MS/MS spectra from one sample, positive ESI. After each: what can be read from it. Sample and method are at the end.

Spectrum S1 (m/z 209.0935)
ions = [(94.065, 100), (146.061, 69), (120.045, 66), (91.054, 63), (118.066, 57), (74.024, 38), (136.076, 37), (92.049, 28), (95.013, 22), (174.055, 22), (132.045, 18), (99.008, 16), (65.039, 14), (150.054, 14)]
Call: Putatively Kynurenine (C10H12N2O3, [M+H]+): Nc1ccccc1C(=O)CC(N)C(=O)O. Class: Organooxygen compounds. Eluted at 104 s.
Peaks:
65.039 C5H5+ (C5H8N2O3 lost)
74.024 C2H4NO2+ (C8H9NO lost)
91.054 C7H7+ (C3H6N2O3 lost)
92.049 C6H6N+ from *c1ccccc1N
94.065 C6H8N+ from *c1ccccc1N
99.008 C4H3O3+ (C6H10N2 lost)
118.066 C8H8N+ (C2H5NO3 lost)
120.045 C7H6NO+ from *C(=O)c1ccccc1N
132.045 C8H6NO+ (C2H7NO2 lost)
136.076 C8H10NO+ from *CC(=O)c1ccccc1N
146.061 C9H8NO+ (CH5NO2 lost)
150.054 C8H8NO2+ (C2H5NO lost)
174.055 C10H8NO2+ (H2O + NH3 lost)

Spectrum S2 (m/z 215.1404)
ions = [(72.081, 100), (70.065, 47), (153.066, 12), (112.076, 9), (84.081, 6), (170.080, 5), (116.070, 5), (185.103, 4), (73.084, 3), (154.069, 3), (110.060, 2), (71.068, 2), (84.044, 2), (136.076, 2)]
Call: Ion C10H19N2O3+, likely [M+H]+ of C10H18N2O3; structure open. Likely class: Carboxylic acids and derivatives. Eluted at 60 s.
Peaks:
70.065 C4H8N+ (C6H11NO3 lost)
72.081 C4H10N+ (C6H9NO3 lost)
84.081 C5H10N+ (C5H9NO3 lost)
112.076 C6H10NO+ (C4H9NO2 lost)
116.070 C5H10NO2+ (C5H9NO lost)
153.066 C7H9N2O2+ (C3H10O lost)
170.080 C8H12NO3+ (C2H7N lost)
Chance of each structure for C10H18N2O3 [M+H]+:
1-[2-(propylamino)acetyl]pyrrolidine-2-carboxylic acid, CCCNCC(=O)N1CCCC1C(=O)O 0.07
Valylproline, CC(C)C(N)C(=O)N1CCCC1C(=O)O 0.05
1-[2-(propan-2-ylamino)acetyl]pyrrolidine-2-carboxylic acid, CC(C)NCC(=O)N1CCCC1C(=O)O 0.04
other 0.84

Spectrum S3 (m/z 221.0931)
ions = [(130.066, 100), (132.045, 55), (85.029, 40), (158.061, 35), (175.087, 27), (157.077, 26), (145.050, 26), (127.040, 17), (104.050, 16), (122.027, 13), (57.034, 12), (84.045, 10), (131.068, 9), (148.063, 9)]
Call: C11H13N2O3+ fits the precursor and fragments; [M+H]+ of C11H12N2O3. Structure not assigned. Eluted at 59 s.
Peaks:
57.034 C3H5O+ (C8H8N2O2 lost)
84.045 C4H6NO+ (C7H7NO2 lost)
85.029 C4H5O2+ (C7H8N2O lost)
104.050 C7H6N+ (C4H7NO3 lost)
127.040 C6H7O3+ (C5H6N2 lost)
130.066 C9H8N+ (C2H5NO3 lost)
132.045 C8H6NO+ (C3H7NO2 lost)
157.077 C10H9N2+ (CH2O2 + H2O lost)
158.061 C10H8NO+ (CH5NO2 lost)
175.087 C10H11N2O+ (CH2O2 lost)

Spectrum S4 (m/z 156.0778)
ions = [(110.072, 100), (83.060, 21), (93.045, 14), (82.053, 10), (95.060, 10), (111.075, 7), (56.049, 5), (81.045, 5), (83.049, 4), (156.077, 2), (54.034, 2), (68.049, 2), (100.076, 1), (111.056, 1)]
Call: histidine, C6H9N3O2, [M+H]+, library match (level 2). SMILES OC(=O)C(N)Cc1cnc[nH]1. (Organic acids and derivatives / Carboxylic acids and derivatives). Eluted at 36 s.
Peaks:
54.034 C3H4N+ (C3H6N2O2 lost)
56.049 C3H6N+ (C3H4N2O2 lost)
68.049 C4H6N+ (C2H4N2O2 lost)
81.045 C4H5N2+ from *Cc1cnc[nH]1
83.060 C4H7N2+ from *Cc1cnc[nH]1
93.045 C5H5N2+ (CH5NO2 lost)
95.060 C5H7N2+ (CH3NO2 lost)
110.072 C5H8N3+ histidine immonium
111.056 C5H7N2O+ (CH3NO lost)
156.077 C6H10N3O2+ (precursor)

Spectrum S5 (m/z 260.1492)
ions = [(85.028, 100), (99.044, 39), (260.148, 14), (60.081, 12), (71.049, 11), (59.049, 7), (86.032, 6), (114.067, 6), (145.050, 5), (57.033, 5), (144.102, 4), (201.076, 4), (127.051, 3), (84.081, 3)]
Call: Lipid: CAR 5:1;O (C12H21NO5, [M+H]+). Only the carbons, unsaturation and extra oxygens of the chain are known. Eluted at 89 s.
Peaks:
57.033 C3H5O+
59.049 C3H7O+
60.081 C3H10N+
71.049 C4H7O+ (C8H15NO4 lost)
85.028 C4H5O2+ (C8H17NO3 lost)
99.044 C5H7O2+ (C7H15NO3 lost)
144.102 C7H14NO2+ (C5H8O3 lost)
145.050 C6H9O4+ (C6H13NO lost)
260.148 C12H22NO5+ (precursor)

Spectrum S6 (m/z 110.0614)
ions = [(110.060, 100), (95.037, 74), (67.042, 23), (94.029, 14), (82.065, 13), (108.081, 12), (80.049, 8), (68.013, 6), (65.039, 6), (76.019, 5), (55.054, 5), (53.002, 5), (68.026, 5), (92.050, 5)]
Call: Composition C6H8NO+; not identified further. Eluted at 46 s.
Peaks:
53.002 C3HO+ (C3H7N lost)
55.054 C4H7+ (C2HNO lost)
65.039 C5H5+ (CH3NO lost)
68.013 C3H2NO+ (C3H6 lost)
80.049 C5H6N+ (CH2O lost)
82.065 C5H8N+ (CO lost)
92.050 C6H6N+ (H2O lost)
94.029 C5H4NO+ (CH4 lost)
110.060 C6H8NO+ (precursor)

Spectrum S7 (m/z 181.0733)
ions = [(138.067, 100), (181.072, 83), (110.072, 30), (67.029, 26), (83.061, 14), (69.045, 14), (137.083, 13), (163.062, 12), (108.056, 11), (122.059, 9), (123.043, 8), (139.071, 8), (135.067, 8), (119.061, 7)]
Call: Formula C7H8N4O2, ion [M+H]+. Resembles Theobromine (Cn1cnc2c1c(=O)[nH]c(=O)n2C) but not peak for peak; possibly an isomer. (Organoheterocyclic compounds / Imidazopyrimidines). Eluted at 104 s.
Peaks:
67.029 C3H3N2+ (C4H6N2O2 lost)
69.045 C3H5N2+ (C4H4N2O2 lost)
83.061 C4H7N2+ (C3H2N2O2 lost)
108.056 C5H6N3+ (C2H3NO2 lost)
110.072 C5H8N3+ (C2HNO2 lost)
135.067 C6H7N4+ (CH2O2 lost)
137.083 C6H9N4+ (CO2 lost)
138.067 C6H8N3O+ (HNCO lost)
163.062 C7H7N4O+ (H2O lost)
181.072 C7H9N4O2+ (precursor)

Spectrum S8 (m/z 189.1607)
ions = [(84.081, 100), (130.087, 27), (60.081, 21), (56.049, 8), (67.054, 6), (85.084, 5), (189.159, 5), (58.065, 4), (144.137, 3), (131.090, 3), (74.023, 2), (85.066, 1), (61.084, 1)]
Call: Nepsilon,nepsilon,nepsilon-trimethyllysine, C9H20N2O2, [M+H]+, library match (level 2). SMILES C[N+](C)(C)CCCCC(N)C(=O)[O-]. Compound class: Organic acids and derivatives / Carboxylic acids and derivatives. Eluted at 36 s.
Peaks:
56.049 C3H6N+ (C6H15NO2 lost)
60.081 C3H10N+ protonated trimethylamine
67.054 C5H7+ (C4H14N2O2 lost)
74.023 C2H4NO2+ (C7H17N lost)
84.081 C5H10N+ (C4H11NO2 lost)
85.066 C5H9O+ (C4H12N2O lost)
130.087 C6H12NO2+ (C3H9N lost)
144.137 C8H18NO+ (CH3NO lost)
189.159 C9H21N2O2+ (precursor)

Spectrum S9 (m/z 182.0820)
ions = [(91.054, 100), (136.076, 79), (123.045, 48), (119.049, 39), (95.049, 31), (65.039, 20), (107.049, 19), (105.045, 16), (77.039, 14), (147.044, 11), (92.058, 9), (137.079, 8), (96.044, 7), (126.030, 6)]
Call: Neutral formula C9H11NO3 ([M+H]+); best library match Tyrosine, SMILES NC(Cc1ccc(O)cc1)C(=O)O. Belongs to Organic acids and derivatives > Carboxylic acids and derivatives. Eluted at 58 s.
Peaks:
65.039 C5H5+ (C4H7NO3 lost)
77.039 C6H5+ phenyl
91.054 C7H7+ benzyl/tropylium
95.049 C6H7O+ from *c1ccc(O)cc1
107.049 C7H7O+ hydroxybenzyl
119.049 C8H7O+ (CH5NO2 lost)
123.045 C7H7O2+ (C2H5NO lost)
136.076 C8H10NO+ tyrosine immonium
147.044 C9H7O2+ (H2O + NH3 lost)

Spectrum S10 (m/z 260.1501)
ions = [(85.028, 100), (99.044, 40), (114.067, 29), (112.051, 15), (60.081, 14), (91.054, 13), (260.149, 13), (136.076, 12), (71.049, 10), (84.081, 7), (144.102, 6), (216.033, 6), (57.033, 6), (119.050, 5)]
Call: Level 3: CAR 5:1;O | C12H21NO5 | [M+H]+. Eluted at 59 s.
Peaks:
57.033 C3H5O+
60.081 C3H10N+
71.049 C4H7O+ (C8H15NO4 lost)
84.081 C5H10N+ (C7H12O5 lost)
85.028 C4H5O2+ (C8H17NO3 lost)
91.054 C7H7+ (C5H15NO5 lost)
99.044 C5H7O2+ (C7H15NO3 lost)
119.050 C8H7O+ (C4H15NO4 lost)
136.076 C8H10NO+ (C4H12O4 lost)
144.102 C7H14NO2+ (C5H8O3 lost)
260.149 C12H22NO5+ (precursor)

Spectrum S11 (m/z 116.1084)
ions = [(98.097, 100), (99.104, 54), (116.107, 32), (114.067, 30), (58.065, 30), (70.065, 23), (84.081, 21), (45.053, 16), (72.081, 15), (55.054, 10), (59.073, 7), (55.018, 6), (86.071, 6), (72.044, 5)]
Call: Composition C6H14NO+; not identified further. Eluted at 49 s.
Peaks:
55.018 C3H3O+ (C3H11N lost)
55.054 C4H7+ (C2H7NO lost)
58.065 C3H8N+ (C3H6O lost)
70.065 C4H8N+ (C2H6O lost)
72.044 C3H6NO+ (C3H8 lost)
72.081 C4H10N+ (C2H4O lost)
84.081 C5H10N+ (CH4O lost)
98.097 C6H12N+ (H2O lost)
116.107 C6H14NO+ (precursor)

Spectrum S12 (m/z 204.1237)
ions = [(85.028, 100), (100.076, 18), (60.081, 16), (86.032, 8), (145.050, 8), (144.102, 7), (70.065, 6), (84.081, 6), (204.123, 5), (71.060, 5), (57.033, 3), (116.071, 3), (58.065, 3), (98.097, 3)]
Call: Tentative: Acetylcarnitine (C9H18NO4, [M]+), [N+](C)(C)(C)CC(CC(=O)O)OC(C)=O, or a close isomer. Shorthand CAR 2:0. Belongs to Fatty Acyls. Eluted at 45 s.
Peaks:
60.081 C3H10N+ (C6H8O4 lost)
85.028 C4H5O2+ (C5H13NO2 lost)
144.102 C7H14NO2+ (C2H4O2 lost)
145.050 C6H9O4+ (C3H9N lost)
204.123 C9H18NO4+ (precursor)

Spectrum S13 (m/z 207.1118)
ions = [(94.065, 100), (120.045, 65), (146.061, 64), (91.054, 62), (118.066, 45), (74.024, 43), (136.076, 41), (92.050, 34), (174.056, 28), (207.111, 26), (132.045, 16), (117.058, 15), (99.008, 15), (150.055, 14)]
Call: Unknown. Eluted at 113 s.

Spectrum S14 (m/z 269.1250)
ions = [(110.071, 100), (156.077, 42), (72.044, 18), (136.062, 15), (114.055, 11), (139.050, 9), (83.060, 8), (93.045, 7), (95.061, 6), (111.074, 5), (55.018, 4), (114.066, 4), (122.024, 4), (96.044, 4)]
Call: C11H16N4O4, seen as [M+H]+. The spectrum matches N-Acetyl-L-carnosine, CC(=O)NCCC(=O)NC(Cc1cnc[nH]1)C(=O)O (MSI level 2). Belongs to Organic acids and derivatives / Peptidomimetics. Eluted at 47 s.
Peaks:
55.018 C3H3O+
72.044 C3H6NO+ (C8H11N3O3 lost)
83.060 C4H7N2+ from *Cc1cnc[nH]1
93.045 C5H5N2+ (C6H12N2O4 lost)
95.061 C5H7N2+ (C6H10N2O4 lost)
110.071 C5H8N3+ histidine immonium
114.055 C5H8NO2+ from *C(=O)CCNC(C)=O
156.077 C6H10N3O2+ from *NC(Cc1cnc[nH]1)C(=O)O

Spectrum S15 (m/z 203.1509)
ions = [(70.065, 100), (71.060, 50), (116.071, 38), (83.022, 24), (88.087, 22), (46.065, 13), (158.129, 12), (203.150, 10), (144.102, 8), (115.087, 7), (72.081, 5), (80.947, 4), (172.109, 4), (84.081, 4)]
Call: Ion C8H19N4O2+, likely [M+H]+ of C8H18N4O2; structure open. Likely class: Carboxylic acids and derivatives. Eluted at 43 s.
Peaks:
46.065 C2H8N+ (C6H11N3O2 lost)
70.065 C4H8N+ (C4H11N3O2 lost)
71.060 C3H7N2+ (C5H12N2O2 lost)
72.081 C4H10N+ (C4H9N3O2 lost)
88.087 C3H10N3+ (C5H9NO2 lost)
115.087 C5H11N2O+ (C3H8N2O lost)
116.071 C5H10NO2+ (C3H9N3 lost)
144.102 C7H14NO2+ (CH5N3 lost)
158.129 C7H16N3O+ (CH3NO lost)
172.109 C7H14N3O2+ (CH5N lost)
203.150 C8H19N4O2+ (precursor)

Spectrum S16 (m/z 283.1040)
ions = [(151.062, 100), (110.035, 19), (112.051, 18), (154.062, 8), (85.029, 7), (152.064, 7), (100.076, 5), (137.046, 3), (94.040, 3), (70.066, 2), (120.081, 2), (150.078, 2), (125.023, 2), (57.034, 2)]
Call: Ion C11H15N4O5+, likely [M+H]+ of C11H14N4O5; structure open. Eluted at 95 s.
Peaks:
85.029 C4H5O2+ (C7H10N4O3 lost)
100.076 C5H10NO+ (C6H5N3O4 lost)
110.035 C4H4N3O+ (C7H11NO4 lost)
112.051 C4H6N3O+ (C7H9NO4 lost)
151.062 C6H7N4O+ (C5H8O4 lost)
154.062 C6H8N3O2+ (C5H7NO3 lost)
Chance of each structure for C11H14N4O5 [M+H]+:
6-O-methylinosine, COc1ncnc2c1ncn2C1OC(CO)C(O)C1O 0.10
1-Methylinosine, Cn1cnc2c(ncn2C2OC(CO)C(O)C2O)c1=O 0.09
other 0.81

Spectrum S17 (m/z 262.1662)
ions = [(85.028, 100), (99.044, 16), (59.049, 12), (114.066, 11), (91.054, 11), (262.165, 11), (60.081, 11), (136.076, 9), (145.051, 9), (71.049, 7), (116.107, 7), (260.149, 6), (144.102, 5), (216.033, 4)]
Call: CAR 5:0;O, C12H23NO5, [M+H]+; acylcarnitine by its class-specific fragments. Eluted at 65 s.
Peaks:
59.049 C3H7O+
60.081 C3H10N+
71.049 C4H7O+ (C8H17NO4 lost)
85.028 C4H5O2+ (C8H19NO3 lost)
91.054 C7H7+ (C5H17NO5 lost)
99.044 C5H7O2+ (C7H17NO3 lost)
116.107 C6H14NO+ (C6H10O4 lost)
136.076 C8H10NO+ (C4H14O4 lost)
144.102 C7H14NO2+ (C5H10O3 lost)
145.051 C6H9O4+ (C6H15NO lost)
262.165 C12H24NO5+ (precursor)

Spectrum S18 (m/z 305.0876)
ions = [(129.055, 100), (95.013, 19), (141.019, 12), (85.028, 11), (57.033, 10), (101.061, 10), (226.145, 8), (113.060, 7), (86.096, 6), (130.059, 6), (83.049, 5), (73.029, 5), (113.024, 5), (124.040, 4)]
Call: Ion C12H17O9+, likely [M+H]+ of C12H16O9; structure open. Likely class: Organooxygen compounds. Eluted at 108 s.
Peaks:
57.033 C3H5O+
73.029 C3H5O2+
83.049 C5H7O+
85.028 C4H5O2+
95.013 C5H3O2+
101.061 C5H9O2+
113.024 C5H5O3+ (C7H12O6 lost)
113.060 C6H9O2+ (C6H8O7 lost)
129.055 C6H9O3+ (C6H8O6 lost)
141.019 C6H5O4+ (C6H12O5 lost)
Chance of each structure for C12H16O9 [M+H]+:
CC1=C(OC2OC(C(=O)O)C(O)C(O)C2O)C(=O)C(C)O1 (in silico) 0.16
other 0.84

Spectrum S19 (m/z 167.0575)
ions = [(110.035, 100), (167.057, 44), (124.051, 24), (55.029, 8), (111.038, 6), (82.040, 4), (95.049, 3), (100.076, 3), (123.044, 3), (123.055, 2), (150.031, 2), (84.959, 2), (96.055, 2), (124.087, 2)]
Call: Ion C6H7N4O2+, likely [M+H]+ of C6H6N4O2; structure open. Likely class: Imidazopyrimidines. Eluted at 64 s.
Peaks:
55.029 C2H3N2+ (C4H4N2O2 lost)
82.040 C3H4N3+ (C3H3NO2 lost)
110.035 C4H4N3O+ (C2H3NO lost)
124.051 C5H6N3O+ (HNCO lost)
167.057 C6H7N4O2+ (precursor)
Chance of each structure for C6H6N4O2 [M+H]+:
3-imino-5-methylpyrrolo[3,4-c]pyrazole-4,6-diol, Cn1c(O)c2c(c1O)C(=N)N=N2 0.09
Cn1c(O)c2[nH]cnc2nc1=O (in silico) 0.07
3-Methylxanthine, Cn1c(=O)[nH]c(=O)c2[nH]cnc21 0.05
5-hydroxy-4,7-dihydro-1H-imidazo[4,5-e][1,4]diazepin-8-one, O=C1NC=C(O)Nc2nc[nH]c21 0.05
other 0.74

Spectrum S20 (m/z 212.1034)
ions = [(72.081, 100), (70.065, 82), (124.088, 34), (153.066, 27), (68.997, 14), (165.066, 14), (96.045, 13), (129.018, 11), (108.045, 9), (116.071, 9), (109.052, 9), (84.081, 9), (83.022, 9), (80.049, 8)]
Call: Ion C9H14N3O3+, likely [M+H]+ of C9H13N3O3; structure open. Likely class: Carboxylic acids and derivatives. Eluted at 48 s.
Peaks:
68.997 C3HO2+ (C6H13N3O lost)
70.065 C4H8N+ (C5H6N2O3 lost)
72.081 C4H10N+ (C5H4N2O3 lost)
80.049 C5H6N+ (C4H8N2O3 lost)
84.081 C5H10N+ (C4H4N2O3 lost)
96.045 C5H6NO+ (C4H8N2O2 lost)
108.045 C6H6NO+ (C3H8N2O2 lost)
116.071 C5H10NO2+ (C4H4N2O lost)
124.088 C6H10N3+ (C3H4O3 lost)
153.066 C7H9N2O2+ (C2H5NO lost)
165.066 C8H9N2O2+ (CH5NO lost)

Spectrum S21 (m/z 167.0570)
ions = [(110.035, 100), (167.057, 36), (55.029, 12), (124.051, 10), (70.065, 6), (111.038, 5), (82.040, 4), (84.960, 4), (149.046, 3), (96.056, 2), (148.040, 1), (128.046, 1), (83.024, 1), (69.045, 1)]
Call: Ion C6H7N4O2+, likely [M+H]+ of C6H6N4O2; structure open. Likely class: Imidazopyrimidines. Eluted at 88 s.
Peaks:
55.029 C2H3N2+ (C4H4N2O2 lost)
82.040 C3H4N3+ (C3H3NO2 lost)
110.035 C4H4N3O+ (C2H3NO lost)
124.051 C5H6N3O+ (HNCO lost)
167.057 C6H7N4O2+ (precursor)
Chance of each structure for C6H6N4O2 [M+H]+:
3-imino-5-methylpyrrolo[3,4-c]pyrazole-4,6-diol, Cn1c(O)c2c(c1O)C(=N)N=N2 0.09
Cn1c(O)c2[nH]cnc2nc1=O (in silico) 0.07
3-Methylxanthine, Cn1c(=O)[nH]c(=O)c2[nH]cnc21 0.05
5-hydroxy-4,7-dihydro-1H-imidazo[4,5-e][1,4]diazepin-8-one, O=C1NC=C(O)Nc2nc[nH]c21 0.05
other 0.74

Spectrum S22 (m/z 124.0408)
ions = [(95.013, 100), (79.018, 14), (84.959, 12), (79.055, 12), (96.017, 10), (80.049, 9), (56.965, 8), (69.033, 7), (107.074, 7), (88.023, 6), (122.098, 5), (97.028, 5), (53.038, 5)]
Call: Composition C6H6NO2+; not identified further. Possibly formed in the source. Eluted at 104 s.
Peaks:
53.038 C4H5+ (C2HNO2 lost)
69.033 C4H5O+ (C2HNO lost)
79.018 C5H3O+ (CH3NO lost)
80.049 C5H6N+ (CO2 lost)
95.013 C5H3O2+ (CH3N lost)
97.028 C5H5O2+ (HCN lost)

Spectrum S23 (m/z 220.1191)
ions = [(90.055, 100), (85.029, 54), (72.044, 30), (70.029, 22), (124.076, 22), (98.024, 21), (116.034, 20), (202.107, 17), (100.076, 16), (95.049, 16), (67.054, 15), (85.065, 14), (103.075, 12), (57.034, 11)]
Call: Formula C9H17NO5, ion [M+H]+. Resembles pantothenic acid (CC(C)(CO)C(O)C(=O)NCCC(=O)O) but not peak for peak; possibly an isomer. Class: Organic oxygen compounds / Organooxygen compounds. Eluted at 101 s.
Peaks:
67.054 C5H7+ (C4H11NO5 lost)
70.029 C3H4NO+ (C6H14O4 lost)
72.044 C3H6NO+ (C6H12O4 lost)
85.065 C5H9O+ (C4H9NO4 lost)
90.055 C3H8NO2+ (C6H10O3 lost)
95.049 C6H7O+ (C3H11NO4 lost)
98.024 C4H4NO2+ (C5H14O3 lost)
103.075 C5H11O2+ (C4H7NO3 lost)
116.034 C4H6NO3+ (C5H12O2 lost)
124.076 C7H10NO+ (C2H8O4 lost)
202.107 C9H16NO4+ (H2O lost)

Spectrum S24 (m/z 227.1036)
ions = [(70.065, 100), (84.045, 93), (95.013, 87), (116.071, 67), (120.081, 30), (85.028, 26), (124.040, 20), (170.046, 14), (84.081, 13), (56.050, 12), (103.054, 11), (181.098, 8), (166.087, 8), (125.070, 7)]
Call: Formula C10H14N2O4, ion [M+H]+. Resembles PyroGlu-Pro (C1CC(C(=O)N2CCCC2C(=O)O)NC1=O) but not peak for peak; possibly an isomer. Belongs to Carboxylic acids and derivatives. Eluted at 107 s.
Peaks:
56.050 C3H6N+ (C7H9NO4 lost)
70.065 C4H8N+ (C6H7NO4 lost)
84.045 C4H6NO+ (C6H9NO3 lost)
84.081 C5H10N+ (C5H5NO4 lost)
116.071 C5H10NO2+ (C5H5NO2 lost)
125.070 C6H9N2O+ (C4H6O3 lost)
181.098 C9H13N2O2+ (CH2O2 lost)

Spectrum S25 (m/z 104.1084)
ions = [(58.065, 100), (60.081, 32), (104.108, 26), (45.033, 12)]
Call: Composition C5H14NO+; not identified further. Likely class: Organonitrogen compounds. Eluted at 42 s.
Peaks:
45.033 C2H5O+ (C3H9N lost)
58.065 C3H8N+ (C2H6O lost)
60.081 C3H10N+ (C2H4O lost)
104.108 C5H14NO+ (precursor)

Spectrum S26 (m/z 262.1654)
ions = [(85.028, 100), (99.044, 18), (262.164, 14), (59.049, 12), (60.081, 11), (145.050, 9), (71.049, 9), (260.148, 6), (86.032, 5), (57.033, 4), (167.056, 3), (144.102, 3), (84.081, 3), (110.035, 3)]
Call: Fragments are those of a acylcarnitine. Mass fits CAR 5:0;O, C12H23NO5, as [M+H]+. Eluted at 94 s.
Peaks:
59.049 C3H7O+
60.081 C3H10N+
71.049 C4H7O+ (C8H17NO4 lost)
85.028 C4H5O2+ (C8H19NO3 lost)
99.044 C5H7O2+ (C7H17NO3 lost)
145.050 C6H9O4+ (C6H15NO lost)
262.164 C12H24NO5+ (precursor)

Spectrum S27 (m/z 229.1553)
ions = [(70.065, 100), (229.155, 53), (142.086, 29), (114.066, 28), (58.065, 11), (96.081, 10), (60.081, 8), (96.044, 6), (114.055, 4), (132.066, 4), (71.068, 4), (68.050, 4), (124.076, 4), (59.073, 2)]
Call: Composition C11H21N2O3+; not identified further. Likely class: Carboxylic acids and derivatives. Eluted at 46 s.
Peaks:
58.065 C3H8N+ (C8H13NO3 lost)
60.081 C3H10N+ (C8H11NO3 lost)
70.065 C4H8N+ (C7H13NO3 lost)
96.044 C5H6NO+ (C6H15NO2 lost)
96.081 C6H10N+ (C5H11NO3 lost)
114.055 C5H8NO2+ (C6H13NO lost)
132.066 C5H10NO3+ (C6H11N lost)
142.086 C7H12NO2+ (C4H9NO lost)
229.155 C11H21N2O3+ (precursor)
Chance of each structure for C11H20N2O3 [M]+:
Tmap, CC(C(=O)N1CCCC1C(=O)[O-])[N+](C)(C)C 0.30
other 0.70

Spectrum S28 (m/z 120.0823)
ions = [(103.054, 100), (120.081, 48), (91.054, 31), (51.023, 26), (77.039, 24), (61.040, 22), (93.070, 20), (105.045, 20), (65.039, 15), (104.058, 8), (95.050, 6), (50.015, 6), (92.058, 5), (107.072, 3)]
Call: Composition C8H10N+; not identified further. Possibly formed in the source. Eluted at 97 s.
Peaks:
51.023 C4H3+ (C4H7N lost)
65.039 C5H5+ (C3H5N lost)
77.039 C6H5+ (C2H5N lost)
91.054 C7H7+ (CH3N lost)
93.070 C7H9+ (HCN lost)
103.054 C8H7+ (NH3 lost)
120.081 C8H10N+ (precursor)

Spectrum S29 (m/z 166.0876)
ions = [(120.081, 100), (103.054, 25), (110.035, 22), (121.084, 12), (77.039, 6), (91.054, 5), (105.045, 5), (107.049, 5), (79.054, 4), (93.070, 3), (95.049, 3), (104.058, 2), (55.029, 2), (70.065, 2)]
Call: Putatively Phenylalanine (C9H11NO2, [M+H]+): C(c1ccccc1)C(N)C(=O)O. Belongs to Organic acids and derivatives > Carboxylic acids and derivatives. Eluted at 97 s.
Peaks:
77.039 C6H5+ phenyl
79.054 C6H7+ from *c1ccccc1
91.054 C7H7+ benzyl/tropylium
93.070 C7H9+ from *Cc1ccccc1
103.054 C8H7+ (CH5NO2 lost)
107.049 C7H7O+ (C2H5NO lost)
120.081 C8H10N+ phenylalanine immonium

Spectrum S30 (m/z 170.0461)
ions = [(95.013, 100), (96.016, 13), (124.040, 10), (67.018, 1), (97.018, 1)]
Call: [M+H]+ of C7H7NO4: N-(2-furoyl)glycine, O=C(O)CNC(=O)c1ccco1. Likely class: Carboxylic acids and derivatives. Eluted at 103 s.
Peaks:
95.013 C5H3O2+ from *C(=O)c1ccco1
124.040 C6H6NO2+ (CH2O2 lost)
Chance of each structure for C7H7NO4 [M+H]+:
N-(2-furoyl)glycine, O=C(O)CNC(=O)c1ccco1 0.92
other 0.08

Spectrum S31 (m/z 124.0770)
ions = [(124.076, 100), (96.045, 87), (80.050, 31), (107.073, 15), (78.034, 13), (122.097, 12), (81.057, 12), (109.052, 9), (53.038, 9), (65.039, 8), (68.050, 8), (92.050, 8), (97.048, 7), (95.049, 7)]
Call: Composition C7H10NO+; not identified further. Likely class: Pyridines and derivatives. Eluted at 47 s.
Peaks:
53.038 C4H5+ (C3H5NO lost)
65.039 C5H5+ (C2H5NO lost)
68.050 C4H6N+ (C3H4O lost)
78.034 C5H4N+ (C2H6O lost)
80.050 C5H6N+ (C2H4O lost)
92.050 C6H6N+ (CH4O lost)
95.049 C6H7O+ (CH3N lost)
96.045 C5H6NO+ (C2H4 lost)
124.076 C7H10NO+ (precursor)

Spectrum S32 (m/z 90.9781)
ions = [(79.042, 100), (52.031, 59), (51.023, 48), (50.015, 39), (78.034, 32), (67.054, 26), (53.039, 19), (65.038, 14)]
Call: Unassigned. Eluted at 42 s.

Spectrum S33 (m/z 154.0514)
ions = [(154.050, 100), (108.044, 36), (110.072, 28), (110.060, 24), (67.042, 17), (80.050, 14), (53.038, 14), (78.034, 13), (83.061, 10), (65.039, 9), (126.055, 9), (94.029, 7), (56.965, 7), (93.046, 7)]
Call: Ion C7H8NO3+, likely [M+H]+ of C7H7NO3; structure open. Likely class: Pyridines and derivatives. Eluted at 88 s.
Peaks:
53.038 C4H5+ (C3H3NO3 lost)
65.039 C5H5+ (C2H3NO3 lost)
78.034 C5H4N+ (C2H4O3 lost)
80.050 C5H6N+ (C2H2O3 lost)
94.029 C5H4NO+ (C2H4O2 lost)
108.044 C6H6NO+ (CH2O2 lost)
110.060 C6H8NO+ (CO2 lost)
126.055 C6H8NO2+ (CO lost)
154.050 C7H8NO3+ (precursor)

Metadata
Species: Homo sapiens
Mass spectrometer: impact II
Method: reversed-phase, positive mode
Material: urine
Dose: High concentration
Dataset: MetaboLights MTBLS1572 - GNPS Comparison of Full-Scan, Data-Dependent, and Data-Independent Acquisition Modes in Liquid Chromatography-Mass Spectrometry Based Untargeted Metabolomics.
Accession: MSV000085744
